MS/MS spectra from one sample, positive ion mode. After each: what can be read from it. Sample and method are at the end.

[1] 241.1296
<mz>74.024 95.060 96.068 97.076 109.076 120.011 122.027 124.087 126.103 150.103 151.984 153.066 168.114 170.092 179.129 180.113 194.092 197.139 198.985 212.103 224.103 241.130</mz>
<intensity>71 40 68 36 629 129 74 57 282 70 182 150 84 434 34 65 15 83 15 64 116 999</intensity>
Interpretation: Level 2: Anserine | C10H16N4O3 | [M+H]+ | Cn1cncc1CC(NC(=O)CCN)C(=O)O. It comes off at 18 s.
Peak assignments: m/z 95.060 C5H7N2+; m/z 97.076 C5H9N2+; m/z 109.076 C6H9N2+; m/z 124.087 C6H10N3+; m/z 126.103 C6H12N3+; m/z 150.103 C8H12N3+ loss of C2H5NO3; m/z 153.066 C7H9N2O2+ loss of C3H8N2O; m/z 168.114 C8H14N3O+ loss of C2H3NO2; m/z 170.092 C7H12N3O2+ loss of C3H5NO; m/z 179.129 C9H15N4+ loss of CH2O3; m/z 180.113 C9H14N3O+ loss of CH3NO2; m/z 194.092 C9H12N3O2+ loss of CH5NO; m/z 197.139 C9H17N4O+ loss of CO2; m/z 212.103 C9H14N3O3+ loss of CH3N; m/z 224.103 C10H14N3O3+ loss of NH3; m/z 241.130 C10H17N4O3+ precursor

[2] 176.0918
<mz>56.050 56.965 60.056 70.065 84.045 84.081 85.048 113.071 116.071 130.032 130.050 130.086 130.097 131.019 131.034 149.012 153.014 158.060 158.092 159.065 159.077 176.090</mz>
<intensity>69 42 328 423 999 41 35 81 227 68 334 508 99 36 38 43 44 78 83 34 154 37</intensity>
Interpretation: C7H14NO4+; most likely C7H13NO4 as [M+H]+. No structure assigned. Class: Carboxylic acids and derivatives. Estimated probability 0.93. It comes off at 22 s.
Peak assignments: m/z 56.050 C3H6N+; m/z 70.065 C4H8N+; m/z 84.045 C4H6NO+ loss of C3H8O3; m/z 84.081 C5H10N+ loss of C2H4O4; m/z 116.071 C5H10NO2+ loss of C2H4O2; m/z 130.050 C5H8NO3+ loss of C2H6O; m/z 130.086 C6H12NO2+ loss of CH2O2; m/z 176.090 C7H14NO4+ precursor

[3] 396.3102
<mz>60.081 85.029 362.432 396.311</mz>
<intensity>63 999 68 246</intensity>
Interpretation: The ion is C23H42NO4+. Class: Fatty Acyls. Estimated probability 0.94. It comes off at 351 s.
Peak assignments: m/z 60.081 C3H10N+; m/z 85.029 C4H5O2+; m/z 396.311 C23H42NO4+ precursor

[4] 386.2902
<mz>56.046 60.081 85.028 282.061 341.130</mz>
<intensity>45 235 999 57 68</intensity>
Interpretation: Lipid: CAR 14:1;O (C21H39NO5, [M+H]+). It comes off at 381 s.
Peak assignments: m/z 60.081 C3H10N+; m/z 85.028 C4H5O2+

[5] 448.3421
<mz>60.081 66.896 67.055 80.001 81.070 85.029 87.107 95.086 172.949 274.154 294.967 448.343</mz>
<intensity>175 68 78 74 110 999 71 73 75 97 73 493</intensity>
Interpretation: The ion is C27H46NO4+. Class: Fatty Acyls. Estimated probability 1.00. It comes off at 385 s.
Peak assignments: m/z 60.081 C3H10N+; m/z 67.055 C5H7+; m/z 81.070 C6H9+; m/z 85.029 C4H5O2+; m/z 95.086 C7H11+; m/z 448.343 C27H46NO4+ precursor

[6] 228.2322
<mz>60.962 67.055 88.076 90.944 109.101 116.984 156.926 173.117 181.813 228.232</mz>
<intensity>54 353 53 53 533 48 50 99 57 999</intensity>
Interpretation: The ion is C14H30NO+. Estimated probability 0.98. It comes off at 409 s.
Peak assignments: m/z 67.055 C5H7+; m/z 88.076 C4H10NO+; m/z 109.101 C8H13+; m/z 228.232 C14H30NO+ precursor

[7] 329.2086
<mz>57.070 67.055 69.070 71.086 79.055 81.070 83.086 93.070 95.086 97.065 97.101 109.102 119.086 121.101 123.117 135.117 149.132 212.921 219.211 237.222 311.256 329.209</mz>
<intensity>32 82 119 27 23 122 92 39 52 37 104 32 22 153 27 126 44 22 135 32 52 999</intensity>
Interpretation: The ion is C19H30NaO3+. This ion alone may not settle the call. Estimated probability 0.96. It comes off at 429 s.
Peak assignments: m/z 57.070 C4H9+; m/z 67.055 C5H7+; m/z 69.070 C5H9+; m/z 71.086 C5H11+; m/z 79.055 C6H7+; m/z 81.070 C6H9+; m/z 83.086 C6H11+; m/z 93.070 C7H9+; m/z 95.086 C7H11+; m/z 97.065 C6H9O+; m/z 97.101 C7H13+; m/z 109.102 C8H13+; m/z 119.086 C9H11+; m/z 121.101 C9H13+; m/z 123.117 C9H15+; m/z 135.117 C10H15+; m/z 149.132 C11H17+; m/z 219.211 C16H27+; m/z 237.222 C16H29O+ loss of C3HNaO2; m/z 329.209 C19H30NaO3+ precursor

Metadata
Organism or sample type: Mus musculus
Mass spectrometer: Q Exactive
Study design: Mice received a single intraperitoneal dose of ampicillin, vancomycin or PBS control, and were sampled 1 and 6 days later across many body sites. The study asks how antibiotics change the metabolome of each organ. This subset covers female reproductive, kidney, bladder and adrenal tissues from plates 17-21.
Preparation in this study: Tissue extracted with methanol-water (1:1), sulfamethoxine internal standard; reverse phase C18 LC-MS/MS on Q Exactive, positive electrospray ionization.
Material: vagina
Method: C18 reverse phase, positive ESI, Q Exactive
Sex: female
Extract: methanol-water (1:1)
Dataset: ABX 3D Mouse Plates 17-21
Keywords: Antibiotics, mouse models
